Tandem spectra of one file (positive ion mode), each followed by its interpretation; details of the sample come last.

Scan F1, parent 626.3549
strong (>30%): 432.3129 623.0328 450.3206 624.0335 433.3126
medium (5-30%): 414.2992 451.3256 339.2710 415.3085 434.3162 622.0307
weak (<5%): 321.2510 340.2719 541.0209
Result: Likely formula C32H51NO11 ([M+H]+, ion C32H52NO11+). Class: Steroids and steroid derivatives. Observed at 3.5 min.
Candidates for C32H51NO11 [M+H]+, with the chance of each: 0.24 Glycochenodeoxycholic acid 3-glucuronide, CC(CCC(=O)NCC(=O)O)C1CCC2C3C(O)CC4CC(OC5OC(C(=O)O)C(O)C(O)C5O)CCC4(C)C3CCC12C | 0.05 CC(CCC(=O)NCC(=O)O)C1CCC2C3CCC4CC(OC5OC(C(=O)O)C(O)C(O)C5O)CCC4(C)C3CC(O)C12C (in silico) | 0.71 something else
Peaks: 339.2710 = C24H35O+ | 415.3085 = C23H43O6+ | 432.3129 = C26H42NO4+ | 433.3126 = C30H41O2+

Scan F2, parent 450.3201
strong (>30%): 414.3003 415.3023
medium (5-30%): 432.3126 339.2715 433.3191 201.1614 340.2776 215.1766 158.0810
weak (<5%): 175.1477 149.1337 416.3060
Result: [M+H]+ of C26H43NO5: Glycoursodeoxycholic acid, CC(CCC(=O)NCC(=O)O)C1CCC2C3C(O)CC4CC(O)CCC4(C)C3CCC12C, or an isomer much like it. Class: Steroids and steroid derivatives. Observed at 3.7 min.
Peaks: 158.0810 = C7H12NO3+ | 339.2715 = C24H35O+ | 414.3003 = C26H40NO3+ loss of 2 H2O | 432.3126 = C26H42NO4+ loss of H2O | 433.3191 = C26H43NO4+•

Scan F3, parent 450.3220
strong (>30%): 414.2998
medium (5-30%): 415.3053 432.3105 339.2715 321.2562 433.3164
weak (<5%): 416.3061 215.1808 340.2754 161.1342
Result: C26H43NO5, seen as [M+H]+. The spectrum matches Glycoursodeoxycholic acid, CC(CCC(=O)NCC(=O)O)C1CCC2C3C(O)CC4CC(O)CCC4(C)C3CCC12C (MSI level 2). The spectrum does not separate it from Glycohyodeoxycholic acid (CC(CCC(=O)NCC(=O)O)C1CCC2C3CC(O)C4CC(O)CCC4(C)C3CCC12C). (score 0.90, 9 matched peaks). Observed at 3.8 min.
Peaks: 215.1808 = C16H23+ | 339.2715 = C24H35O+ | 414.2998 = C26H40NO3+ loss of 2 H2O | 432.3105 = C26H42NO4+ loss of H2O

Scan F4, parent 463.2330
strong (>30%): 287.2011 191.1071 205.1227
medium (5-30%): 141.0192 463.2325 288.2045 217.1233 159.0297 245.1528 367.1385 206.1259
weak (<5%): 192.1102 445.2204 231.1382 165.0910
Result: The ion is C25H35O8+. Observed at 3.8 min.
Peaks: 141.0192 = C6H5O4+ | 159.0297 = C6H7O5+ | 191.1071 = C12H15O2+ | 205.1227 = C13H17O2+ | 217.1233 = C14H17O2+ | 287.2011 = C19H27O2+ | 367.1385 = C18H23O8+ loss of C7H12 | 463.2325 = C25H35O8+ precursor

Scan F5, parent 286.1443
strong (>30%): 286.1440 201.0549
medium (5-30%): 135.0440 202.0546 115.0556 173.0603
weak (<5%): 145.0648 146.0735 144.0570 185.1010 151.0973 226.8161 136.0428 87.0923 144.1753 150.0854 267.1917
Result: Level 3: C17H19NO3 | [M+H]+ | Piperine or isomer | C(=CC=CC(=O)N1CCCCC1)c1ccc2c(c1)OCO2. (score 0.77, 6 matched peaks). Observed at 3.9 min.
Peaks: 115.0556 = C9H7+ | 135.0440 = C8H7O2+ | 173.0603 = C11H9O2+ | 201.0549 = C12H9O3+ loss of C5H11N | 286.1440 = C17H20NO3+ precursor

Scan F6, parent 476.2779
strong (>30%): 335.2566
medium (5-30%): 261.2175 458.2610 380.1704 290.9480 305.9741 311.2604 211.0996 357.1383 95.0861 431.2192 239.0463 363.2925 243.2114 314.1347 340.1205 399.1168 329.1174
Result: Lipid: LPE 18:3 (C23H42NO7P, [M+H]+). Observed at 4.0 min.
Peaks: 95.0861 = C7H11+ | 211.0996 = C14H13NO+• | 239.0463 = C11H12O4P+ | 243.2114 = C18H27+ | 311.2604 = C19H35O3+ | 431.2192 = C21H36O7P+ loss of C2H7N

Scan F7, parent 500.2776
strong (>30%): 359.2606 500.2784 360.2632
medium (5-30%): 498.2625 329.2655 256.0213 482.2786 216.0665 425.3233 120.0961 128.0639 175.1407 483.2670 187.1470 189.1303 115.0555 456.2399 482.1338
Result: Lipid: LPE 20:5 (C25H42NO7P, [M+H]+). Observed at 4.1 min.
Peaks: 115.0555 = C9H7+ | 216.0665 = C12H10NO3+ | 359.2606 = C23H35O3+ | 500.2784 = C25H43NO7P+ precursor

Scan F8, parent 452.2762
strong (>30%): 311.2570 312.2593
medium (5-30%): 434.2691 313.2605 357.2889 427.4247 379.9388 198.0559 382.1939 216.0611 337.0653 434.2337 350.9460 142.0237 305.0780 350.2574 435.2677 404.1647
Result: Level 3: LPE 16:1 | C21H42NO7P | [M+H]+. Observed at 4.1 min.
Peaks: 434.2691 = C21H41NO6P+ loss of H2O

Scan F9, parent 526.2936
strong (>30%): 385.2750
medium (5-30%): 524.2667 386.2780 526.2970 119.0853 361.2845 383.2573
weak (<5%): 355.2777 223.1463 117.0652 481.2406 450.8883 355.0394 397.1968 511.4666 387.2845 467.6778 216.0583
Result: Lipid: LPE 22:6 (C27H44NO7P, [M+H]+). Observed at 4.2 min.
Peaks: 119.0853 = C9H11+ | 223.1463 = C10H24O3P+ | 383.2573 = C18H40O6P+ | 385.2750 = C25H37O3+ | 397.1968 = C24H30O3P+ | 481.2406 = C25H38O7P+ loss of C2H7N | 526.2970 = C27H45NO7P+ precursor

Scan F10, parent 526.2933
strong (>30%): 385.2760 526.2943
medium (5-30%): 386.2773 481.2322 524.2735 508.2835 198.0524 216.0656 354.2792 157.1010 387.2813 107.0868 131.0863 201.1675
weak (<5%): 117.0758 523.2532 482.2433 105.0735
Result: lysophosphatidylethanolamine; LPE 22:6; C27H44NO7P; [M+H]+. Observed at 4.2 min.
Peaks: 107.0868 = C8H11+ | 131.0863 = C10H11+ | 157.1010 = C12H13+ | 198.0524 = C5H13NO5P+ | 385.2760 = C25H37O3+ | 508.2835 = C27H43NO6P+ loss of H2O | 526.2943 = C27H45NO7P+ precursor

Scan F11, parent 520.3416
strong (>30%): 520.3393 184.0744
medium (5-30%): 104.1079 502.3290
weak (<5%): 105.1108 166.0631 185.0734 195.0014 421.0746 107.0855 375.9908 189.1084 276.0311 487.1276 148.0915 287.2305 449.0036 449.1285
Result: Lipid: LPC 18:2 (C26H50NO7P, [M+H]+). Observed at 4.3 min.
Peaks: 104.1079 = C5H14NO+ | 107.0855 = C8H11+ | 166.0631 = C5H13NO3P+ | 184.0744 = C5H15NO4P+ | 502.3290 = C26H49NO6P+ loss of H2O | 520.3393 = C26H51NO7P+ precursor

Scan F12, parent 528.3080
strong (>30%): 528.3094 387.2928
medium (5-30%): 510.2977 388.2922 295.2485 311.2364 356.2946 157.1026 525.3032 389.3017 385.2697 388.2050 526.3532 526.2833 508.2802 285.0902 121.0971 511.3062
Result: Level 3: LPE 22:5 | C27H46NO7P | [M+H]+. Observed at 4.3 min.
Peaks: 157.1026 = C12H13+ | 285.0902 = C13H18O5P+ | 387.2928 = C25H39O3+ | 510.2977 = C27H45NO6P+ loss of H2O | 528.3094 = C27H47NO7P+ precursor

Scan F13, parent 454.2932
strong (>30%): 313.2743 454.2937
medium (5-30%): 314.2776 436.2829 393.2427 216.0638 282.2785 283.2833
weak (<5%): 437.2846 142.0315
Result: Level 3: LPE 16:0 | C21H44NO7P | [M+H]+. Observed at 4.3 min.
Peaks: 216.0638 = C5H15NO6P+ | 313.2743 = C19H37O3+ | 393.2427 = C19H38O6P+ loss of C2H7NO | 436.2829 = C21H43NO6P+ loss of H2O | 454.2937 = C21H45NO7P+ precursor

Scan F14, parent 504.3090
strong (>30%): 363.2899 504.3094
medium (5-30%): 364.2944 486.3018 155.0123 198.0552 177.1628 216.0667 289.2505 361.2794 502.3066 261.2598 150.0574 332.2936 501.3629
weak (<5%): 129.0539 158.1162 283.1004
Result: LPE 20:3, C25H46NO7P, [M+H]+; lysophosphatidylethanolamine by its class-specific fragments. Observed at 4.3 min.
Peaks: 155.0123 = C3H8O5P+ | 198.0552 = C12H8NO2+ | 216.0667 = C12H10NO3+ | 261.2598 = C19H33+ | 363.2899 = C23H39O3+ | 486.3018 = C25H45NO6P+ loss of H2O | 504.3094 = C25H47NO7P+ precursor

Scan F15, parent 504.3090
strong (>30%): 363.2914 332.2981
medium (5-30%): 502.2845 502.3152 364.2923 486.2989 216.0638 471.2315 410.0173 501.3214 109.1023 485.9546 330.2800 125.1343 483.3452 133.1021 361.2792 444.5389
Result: [M+H]+ of LPE 20:3, C25H46NO7P (rule-based lipid annotation). Observed at 4.4 min.
Peaks: 109.1023 = C8H13+ | 133.1021 = C10H13+ | 216.0638 = C5H15NO6P+ | 330.2800 = C22H36NO+ | 332.2981 = C22H38NO+ | 363.2914 = C23H39O3+ | 486.2989 = C25H45NO6P+ loss of H2O

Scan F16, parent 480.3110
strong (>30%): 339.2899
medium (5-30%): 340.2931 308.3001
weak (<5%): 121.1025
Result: Level 3: LPE 18:1 | C23H46NO7P | [M+H]+. Observed at 4.4 min.
Peaks: 339.2899 = C21H39O3+

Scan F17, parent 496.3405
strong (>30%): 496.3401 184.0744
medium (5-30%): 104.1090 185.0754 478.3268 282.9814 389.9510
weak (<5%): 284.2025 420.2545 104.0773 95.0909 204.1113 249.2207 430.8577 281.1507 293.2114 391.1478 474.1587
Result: Lipid: LPC 16:0 (C24H50NO7P, [M+H]+). Observed at 4.4 min.
Peaks: 184.0744 = C5H15NO4P+ | 496.3401 = C24H51NO7P+ precursor

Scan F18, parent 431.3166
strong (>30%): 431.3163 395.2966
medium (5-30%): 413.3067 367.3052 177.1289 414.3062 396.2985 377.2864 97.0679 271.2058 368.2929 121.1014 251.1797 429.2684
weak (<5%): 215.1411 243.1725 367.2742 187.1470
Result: The ion is C27H43O4+. Observed at 4.4 min.
Peaks: 121.1014 = C9H13+ | 177.1289 = C12H17O+ | 271.2058 = C19H27O+ | 377.2864 = C27H37O+ loss of 3 H2O | 395.2966 = C27H39O2+ loss of 2 H2O | 413.3067 = C27H41O3+ loss of H2O | 431.3163 = C27H43O4+ precursor

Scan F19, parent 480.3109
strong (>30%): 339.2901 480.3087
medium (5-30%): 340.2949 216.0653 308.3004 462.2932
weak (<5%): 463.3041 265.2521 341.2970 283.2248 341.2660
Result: lysophosphatidylethanolamine; LPE 18:1; C23H46NO7P; [M+H]+. Double-bond position and branching are not determined. Observed at 4.4 min.
Peaks: 265.2521 = C18H33O+ | 339.2901 = C21H39O3+ | 480.3087 = C23H47NO7P+ precursor

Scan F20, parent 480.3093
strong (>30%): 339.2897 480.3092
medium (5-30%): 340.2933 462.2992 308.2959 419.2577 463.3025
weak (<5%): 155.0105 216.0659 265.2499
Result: Level 3: LPE 18:1 | C23H46NO7P | [M+H]+. The chain is known only by its carbons and double bonds. Observed at 4.4 min.
Peaks: 155.0105 = C3H8O5P+ | 308.2959 = C20H38NO+ | 339.2897 = C21H39O3+ | 419.2577 = C21H40O6P+ loss of C2H7NO | 462.2992 = C23H45NO6P+ loss of H2O | 480.3092 = C23H47NO7P+ precursor

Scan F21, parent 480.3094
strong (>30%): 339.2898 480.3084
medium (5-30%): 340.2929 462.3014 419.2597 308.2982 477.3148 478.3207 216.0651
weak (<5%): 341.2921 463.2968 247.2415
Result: Level 3: LPE 18:1 | C23H46NO7P | [M+H]+. Double-bond position and branching are not determined. Observed at 4.4 min.
Peaks: 216.0651 = C5H15NO6P+ | 308.2982 = C20H38NO+ | 339.2898 = C21H39O3+ | 419.2597 = C21H40O6P+ loss of C2H7NO | 462.3014 = C23H45NO6P+ loss of H2O | 480.3084 = C23H47NO7P+ precursor

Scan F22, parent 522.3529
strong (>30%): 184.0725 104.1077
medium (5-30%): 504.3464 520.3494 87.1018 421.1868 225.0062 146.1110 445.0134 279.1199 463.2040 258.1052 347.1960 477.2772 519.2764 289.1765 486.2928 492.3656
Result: [M+H]+ of LPC 18:1, C26H52NO7P (rule-based lipid annotation). Observed at 4.4 min.
Peaks: 104.1077 = C5H14NO+ | 504.3464 = C26H51NO6P+ loss of H2O

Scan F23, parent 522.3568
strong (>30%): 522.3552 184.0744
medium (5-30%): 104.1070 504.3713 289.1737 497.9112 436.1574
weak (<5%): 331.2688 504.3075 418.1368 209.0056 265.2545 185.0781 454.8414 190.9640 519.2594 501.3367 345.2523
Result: Lipid: LPC 18:1 (C26H52NO7P, [M+H]+). Observed at 4.5 min.
Peaks: 104.1070 = C5H14NO+ | 184.0744 = C5H15NO4P+ | 265.2545 = C18H33O+ | 522.3552 = C26H53NO7P+ precursor

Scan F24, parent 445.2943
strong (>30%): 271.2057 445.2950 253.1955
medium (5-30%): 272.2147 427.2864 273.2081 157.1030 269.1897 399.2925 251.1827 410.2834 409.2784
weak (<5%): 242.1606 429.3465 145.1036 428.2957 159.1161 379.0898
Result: The ion is C27H41O5+. Class: Steroids and steroid derivatives. Observed at 4.5 min.
Peaks: 157.1030 = C12H13+ | 253.1955 = C19H25+ | 269.1897 = C19H25O+ | 271.2057 = C19H27O+ | 399.2925 = C26H39O3+ loss of CH2O2 | 409.2784 = C27H37O3+ loss of 2 H2O | 427.2864 = C27H39O4+ loss of H2O | 445.2950 = C27H41O5+ precursor

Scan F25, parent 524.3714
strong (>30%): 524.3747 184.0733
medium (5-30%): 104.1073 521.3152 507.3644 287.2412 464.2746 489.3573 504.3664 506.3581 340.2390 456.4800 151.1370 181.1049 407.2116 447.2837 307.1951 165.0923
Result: Lipid: LPC 18:0 (C26H54NO7P, [M+H]+). Observed at 4.7 min.
Peaks: 104.1073 = C5H14NO+ | 165.0923 = C10H13O2+ | 184.0733 = C5H15NO4P+ | 524.3747 = C26H55NO7P+ precursor

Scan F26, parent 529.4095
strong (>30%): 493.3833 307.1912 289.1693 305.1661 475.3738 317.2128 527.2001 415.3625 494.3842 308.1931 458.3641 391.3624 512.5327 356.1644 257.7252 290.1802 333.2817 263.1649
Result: Unknown. Observed at 4.9 min.

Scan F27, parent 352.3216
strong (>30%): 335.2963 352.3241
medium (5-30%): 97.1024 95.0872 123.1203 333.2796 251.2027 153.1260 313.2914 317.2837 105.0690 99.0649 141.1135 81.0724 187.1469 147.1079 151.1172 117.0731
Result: The ion is C22H42NO2+. Observed at 5.1 min.
Peaks: 97.1024 = C7H13+ | 251.2027 = C16H27O2+ | 317.2837 = C22H37O+ loss of H2O + NH3 | 335.2963 = C22H39O2+ loss of NH3 | 352.3241 = C22H42NO2+ precursor

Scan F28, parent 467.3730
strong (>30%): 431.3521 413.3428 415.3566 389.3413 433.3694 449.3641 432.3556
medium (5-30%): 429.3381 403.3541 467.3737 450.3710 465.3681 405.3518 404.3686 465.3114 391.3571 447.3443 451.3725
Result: Tentative composition C28H51O5+. Observed at 5.1 min.
Peaks: 389.3413 = C26H45O2+ loss of C2H6O3 | 391.3571 = C26H47O2+ loss of C2H4O3 | 404.3686 = C27H48O2+• | 413.3428 = C28H45O2+ loss of 3 H2O | 431.3521 = C28H47O3+ loss of 2 H2O | 449.3641 = C28H49O4+ loss of H2O | 450.3710 = C28H50O4+•

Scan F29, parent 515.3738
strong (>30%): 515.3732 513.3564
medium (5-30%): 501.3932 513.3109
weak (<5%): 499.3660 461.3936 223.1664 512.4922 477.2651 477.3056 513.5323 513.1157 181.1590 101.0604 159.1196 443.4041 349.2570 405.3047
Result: Unknown. Observed at 5.2 min.

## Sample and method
Organism: Homo sapiens
MS platform: maXis
Project: DrugMetabolism
Repository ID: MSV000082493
